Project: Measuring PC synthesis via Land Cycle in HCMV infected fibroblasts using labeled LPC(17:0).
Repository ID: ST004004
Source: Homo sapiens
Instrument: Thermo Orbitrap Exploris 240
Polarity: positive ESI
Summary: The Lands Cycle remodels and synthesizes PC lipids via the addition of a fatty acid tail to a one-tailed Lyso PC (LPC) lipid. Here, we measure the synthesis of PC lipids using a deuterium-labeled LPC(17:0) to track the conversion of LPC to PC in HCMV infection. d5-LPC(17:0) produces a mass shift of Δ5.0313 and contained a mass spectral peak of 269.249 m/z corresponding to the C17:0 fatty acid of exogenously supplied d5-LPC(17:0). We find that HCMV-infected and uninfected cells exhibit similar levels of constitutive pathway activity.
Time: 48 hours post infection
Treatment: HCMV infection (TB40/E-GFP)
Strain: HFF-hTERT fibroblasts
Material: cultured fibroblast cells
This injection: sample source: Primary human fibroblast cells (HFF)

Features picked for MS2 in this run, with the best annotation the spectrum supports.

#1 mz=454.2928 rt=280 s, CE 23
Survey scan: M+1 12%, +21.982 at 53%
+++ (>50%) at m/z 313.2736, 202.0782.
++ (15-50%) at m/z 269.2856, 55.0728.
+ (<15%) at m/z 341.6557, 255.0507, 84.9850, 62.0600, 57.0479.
lysophosphatidylethanolamine; LPE 16:0; C21H44NO7P; [M+H]+.
Peaks:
  313.2736 C19H37O3+ loss of C2H8NO4P
  62.0600 C2H8NO+

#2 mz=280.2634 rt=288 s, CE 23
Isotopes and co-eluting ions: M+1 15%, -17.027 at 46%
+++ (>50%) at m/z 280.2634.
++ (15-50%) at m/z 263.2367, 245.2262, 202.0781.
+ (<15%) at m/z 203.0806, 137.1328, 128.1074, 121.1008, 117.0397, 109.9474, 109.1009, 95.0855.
Composition C18H34NO+; not identified further. Class: Fatty Acyls. May be an in-source fragment. Estimated probability 1.00.
Peaks:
  280.2634 C18H34NO+ (precursor)
  263.2367 C18H31O+ loss of NH3
  245.2262 C18H29+ loss of H2O + NH3
  137.1328 C10H17+ loss of C8H17NO
  128.1074 C7H14NO+ loss of C11H20
  121.1008 C9H13+ loss of C9H21NO
  109.1009 C8H13+ loss of C10H21NO
  95.0855 C7H11+ loss of C11H23NO

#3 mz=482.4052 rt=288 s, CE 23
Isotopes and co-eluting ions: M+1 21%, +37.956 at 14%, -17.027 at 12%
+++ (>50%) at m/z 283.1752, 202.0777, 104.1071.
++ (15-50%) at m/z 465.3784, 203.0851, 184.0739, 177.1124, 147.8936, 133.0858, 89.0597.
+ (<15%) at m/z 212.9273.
Composition C25H56NO7+; not identified further. Estimated probability 0.99.
Peaks:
  465.3784 C25H53O7+ loss of NH3
  283.1752 C12H27O7+ loss of C13H29N

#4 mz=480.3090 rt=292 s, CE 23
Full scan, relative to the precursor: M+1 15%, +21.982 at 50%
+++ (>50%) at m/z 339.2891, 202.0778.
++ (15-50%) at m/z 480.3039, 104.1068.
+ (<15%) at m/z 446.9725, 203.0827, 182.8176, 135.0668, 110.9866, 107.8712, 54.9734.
LPE 18:1, C23H46NO7P, [M+H]+; lysophosphatidylethanolamine by its class-specific fragments.
Peaks:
  480.3039 C23H47NO7P+ (precursor)
  339.2891 C21H39O3+ loss of C2H8NO4P

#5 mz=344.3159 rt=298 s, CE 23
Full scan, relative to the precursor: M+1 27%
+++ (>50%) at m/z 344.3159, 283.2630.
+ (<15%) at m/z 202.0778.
Composition C20H42NO3+; not identified further. Class: Fatty Acyls. Estimated probability 1.00.
Peaks:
  344.3159 C20H42NO3+ (precursor)
  283.2630 C18H35O2+ loss of C2H7NO

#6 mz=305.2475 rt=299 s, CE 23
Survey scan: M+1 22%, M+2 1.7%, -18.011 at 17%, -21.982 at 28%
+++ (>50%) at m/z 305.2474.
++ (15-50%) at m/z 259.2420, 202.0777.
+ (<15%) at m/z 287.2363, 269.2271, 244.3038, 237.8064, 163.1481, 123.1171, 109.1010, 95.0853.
Ion C20H33O2+, likely [M+H]+ of C20H32O2; structure open. Estimated probability 0.97.
Possible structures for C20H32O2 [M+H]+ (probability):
  0.21 8-Abietenic acid, CC(C)C1CCC2=C(CCC3C(C)(C(=O)O)CCCC23C)C1
  0.09 Dihydroisopimaric acid, CCC1(C)CCC2C(=CCC3C(C)(C(=O)O)CCCC23C)C1
  0.70 not listed
Peaks:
  305.2474 C20H33O2+ (precursor)
  287.2363 C20H31O+ loss of H2O
  269.2271 C20H29+ loss of 2 H2O
  259.2420 C19H31+ loss of CH2O2
  163.1481 C12H19+ loss of C8H14O2
  123.1171 C9H15+ loss of C11H18O2
  109.1010 C8H13+ loss of C12H20O2
  95.0853 C7H11+

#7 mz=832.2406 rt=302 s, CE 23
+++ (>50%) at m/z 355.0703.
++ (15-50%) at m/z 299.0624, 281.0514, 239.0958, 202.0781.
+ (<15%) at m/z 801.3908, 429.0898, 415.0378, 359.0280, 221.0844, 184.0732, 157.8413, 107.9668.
Unassigned.

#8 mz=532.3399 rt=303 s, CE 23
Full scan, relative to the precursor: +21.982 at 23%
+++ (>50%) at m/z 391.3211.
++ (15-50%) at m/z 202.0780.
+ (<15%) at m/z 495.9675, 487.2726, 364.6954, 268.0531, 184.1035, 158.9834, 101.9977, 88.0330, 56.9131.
Lipid: LPE 22:3 (C27H50NO7P, [M+H]+). The chain is known only by its carbons and double bonds.
Peaks:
  391.3211 C25H43O3+ loss of C2H8NO4P
  158.9834 C5H4O4P+

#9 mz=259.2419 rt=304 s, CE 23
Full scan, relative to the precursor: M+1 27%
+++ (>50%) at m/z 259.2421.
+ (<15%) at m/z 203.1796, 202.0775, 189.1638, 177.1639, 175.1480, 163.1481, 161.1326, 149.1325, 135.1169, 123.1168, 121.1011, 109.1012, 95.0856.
Composition C19H31+; not identified further. Estimated probability 1.00.
Peaks:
  259.2421 C19H31+ (precursor)
  203.1796 C15H23+ loss of C4H8
  189.1638 C14H21+ loss of C5H10
  177.1639 C13H21+ loss of C6H10
  175.1480 C13H19+ loss of C6H12
  163.1481 C12H19+ loss of C7H12
  161.1326 C12H17+ loss of C7H14
  149.1325 C11H17+ loss of C8H14
  135.1169 C10H15+ loss of C9H16
  123.1168 C9H15+ loss of C10H16
  121.1011 C9H13+ loss of C10H18
  109.1012 C8H13+ loss of C11H18
  95.0856 C7H11+ loss of C12H20

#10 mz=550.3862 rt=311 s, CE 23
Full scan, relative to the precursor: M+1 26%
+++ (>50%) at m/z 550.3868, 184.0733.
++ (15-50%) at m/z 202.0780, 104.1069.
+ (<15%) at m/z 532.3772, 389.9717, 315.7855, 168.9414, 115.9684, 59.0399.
Fragments are those of a lysophosphatidylcholine. Mass fits LPC 20:1, C28H56NO7P, as [M+H]+. The chain is known only by its carbons and double bonds.
Peaks:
  550.3868 C28H57NO7P+ (precursor)
  532.3772 C28H55NO6P+ loss of H2O
  184.0733 C5H15NO4P+
  104.1069 C5H14NO+

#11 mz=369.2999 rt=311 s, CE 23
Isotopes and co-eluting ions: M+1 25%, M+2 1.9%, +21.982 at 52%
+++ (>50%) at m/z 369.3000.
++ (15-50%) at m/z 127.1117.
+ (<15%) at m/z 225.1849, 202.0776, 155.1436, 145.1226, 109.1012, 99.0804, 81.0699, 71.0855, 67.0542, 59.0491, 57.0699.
Composition C22H41O4+; not identified further. Class: Fatty Acyls. Estimated probability 1.00.
Peaks:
  369.3000 C22H41O4+ (precursor)
  225.1849 C14H25O2+ loss of C8H16O2
  155.1436 C10H19O+
  127.1117 C8H15O+
  109.1012 C8H13+
  99.0804 C6H11O+
  81.0699 C6H9+
  71.0855 C5H11+
  67.0542 C5H7+
  57.0699 C4H9+

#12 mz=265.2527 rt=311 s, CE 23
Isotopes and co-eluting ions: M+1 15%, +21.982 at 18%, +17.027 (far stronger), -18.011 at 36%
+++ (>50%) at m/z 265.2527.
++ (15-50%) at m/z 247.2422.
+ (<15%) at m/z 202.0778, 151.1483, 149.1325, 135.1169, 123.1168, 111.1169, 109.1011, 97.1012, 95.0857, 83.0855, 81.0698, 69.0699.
Composition C18H33O+; not identified further. Class: Fatty Acyls. Estimated probability 1.00.
Peaks:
  265.2527 C18H33O+ (precursor)
  247.2422 C18H31+ loss of H2O
  151.1483 C11H19+ loss of C7H14O
  149.1325 C11H17+ loss of C7H16O
  135.1169 C10H15+ loss of C8H18O
  123.1168 C9H15+ loss of C9H18O
  111.1169 C8H15+ loss of C10H18O
  109.1011 C8H13+ loss of C10H20O
  97.1012 C7H13+ loss of C11H20O
  95.0857 C7H11+ loss of C11H22O
  83.0855 C6H11+ loss of C12H22O
  81.0698 C6H9+ loss of C12H24O
  69.0699 C5H9+ loss of C13H24O
